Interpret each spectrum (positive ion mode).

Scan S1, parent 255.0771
84.081	7
93.067	7
115.056	5
127.052	22
128.052	22
129.051	9
130.065	18	C9H8N+
140.056	8
141.054	10
142.058	7
152.049	8	C11H6N+
153.054	18
154.065	151	C11H8N+
155.065	51
156.065	8
164.051	10
177.089	6
179.061	22	C12H7N2+
180.071	20
181.077	498	C12H9N2+
182.079	62
183.062	6
183.081	9
191.060	8	C13H7N2+
199.096	6
209.072	337	C13H9N2O+
210.074	51
210.103	6
227.082	443	C13H11N2O2+
228.084	96
229.085	7
237.067	377	C14H9N2O2+
238.071	59
238.118	5
255.077	999	C14H11N2O3+ precursor
What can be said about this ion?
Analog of 11-Hydroxycanthin-6-one (O=c1cccc2c1c1cc[nH]c3ccc(=O)n2c31); mass difference +18.0106, +H2O. That gives C14H11N2O3+. The formula is firmer than the structure. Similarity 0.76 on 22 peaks. Eluted at 3.3 min.

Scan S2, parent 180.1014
91.053	29
93.055	111
93.069	62
94.066	49	C6H8N+
98.979	83
108.080	41	C7H10N+
111.090	86
120.081	999	C8H10N+
121.067	212
121.090	57
123.025	44
123.080	153	C8H11O+
125.011	28
136.088	52
139.006	39
149.070	24
153.142	64
161.060	31
163.089	55
171.032	41
Best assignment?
Ion C10H14NO2+, likely [M+H]+ of C10H13NO2; structure open. Eluted at 3.3 min.
Chance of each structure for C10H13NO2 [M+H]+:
- 0.34 Methyl l-phenylalaninate, COC(=O)C(N)Cc1ccccc1
- 0.04 methyl 2-(1H-azepin-3-yl)propanoate, COC(=O)C(C)C1=CNC=CC=C1
- 0.62 not listed

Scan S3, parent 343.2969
85.101	82	C6H13+
93.071	35
98.060	35
104.071	41	C4H10NO2+
109.027	41
111.118	38
113.059	56	C6H9O2+
119.089	57
129.068	31
132.085	63
141.980	36
144.091	32
146.110	36
146.913	37
149.064	33
152.126	36
158.115	60
163.078	75
173.132	78	C13H17+
177.011	31
183.175	51	C12H23O+
186.034	35
192.975	32
195.038	33
212.937	34
222.840	32
232.010	31
240.233	999	C15H30NO+
241.237	186
241.270	37
256.171	31
258.184	147
269.975	55
295.004	58
296.972	41
297.026	60
Which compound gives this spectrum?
The ion is C19H39N2O3+. Likely class: Carboxylic acids and derivatives. Eluted at 3.6 min.

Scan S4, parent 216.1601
79.052	11
81.068	11
83.047	20
84.958	13
85.065	218	C5H9O+
86.068	37
86.097	717	C5H12N+
95.085	20
106.037	11
109.100	11
113.065	18
121.096	18
123.078	55
123.121	17
129.102	13
131.055	16
132.102	999	C6H14NO2+
133.071	11
133.104	51
139.112	13
139.840	12
165.076	12
168.082	11
170.119	13
170.153	102
171.065	12
173.088	27
179.182	15
181.035	12
185.084	12
185.105	19
190.083	12
197.118	13
198.149	50	C11H20NO2+
205.062	16
216.163	94
Which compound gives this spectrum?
Ion C11H22NO3+, likely [M+H]+ of C11H21NO3; structure open. Eluted at 3.0 min.
Chance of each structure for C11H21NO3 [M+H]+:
- 0.05 4-methyl-2-(3-methylbutanoylamino)pentanoic acid, CC(C)CC(=O)NC(CC(C)C)C(=O)O (in silico)
- 0.05 4-methyl-2-(2-methylbutanoylamino)pentanoic acid, CCC(C)C(=O)NC(CC(C)C)C(=O)O
- 0.90 not listed

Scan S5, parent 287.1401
98.059	54	C5H8NO+
99.986	53
100.037	56
110.059	127
111.041	49
112.076	56	C6H10NO+
115.053	124	C9H7+
118.064	232
126.091	53	C7H12NO+
130.065	646	C9H8N+
139.003	78
142.087	56	C7H12NO2+
143.068	58
144.035	92
144.081	215	C10H10N+
145.050	88
146.060	531	C9H8NO+
158.083	168
159.097	63
160.090	73
167.077	51
168.175	57
170.058	247
171.114	51	C8H15N2O2+
182.095	58
185.094	49	C8H13N2O3+
188.071	999	C11H10NO2+
189.070	179	C15H9+
197.032	54
224.034	84
229.097	349	C13H13N2O2+
241.138	133
249.103	52
259.156	58
274.163	51
287.141	583	C16H19N2O3+ precursor
Which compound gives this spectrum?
Ion C16H19N2O3+, likely [M+H]+ of C16H18N2O3; structure open. Eluted at 3.1 min.
Chance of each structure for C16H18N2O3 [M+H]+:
- 0.49 CC(=O)C=C(C)NC(Cc1c[nH]c2ccccc12)C(=O)O
- 0.51 not listed

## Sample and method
Sample origin: Eggerthella sinensis
MS platform: maXis
Preparation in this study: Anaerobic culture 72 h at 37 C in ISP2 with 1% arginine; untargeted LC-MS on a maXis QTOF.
Sample metadata: time: 72 h; medium: ISP2 with 1% arginine; setting: anaerobic, 37 C; method: maXis; strain: DSM16107
Data set: UCSF E lenta cultures of 30 isolates
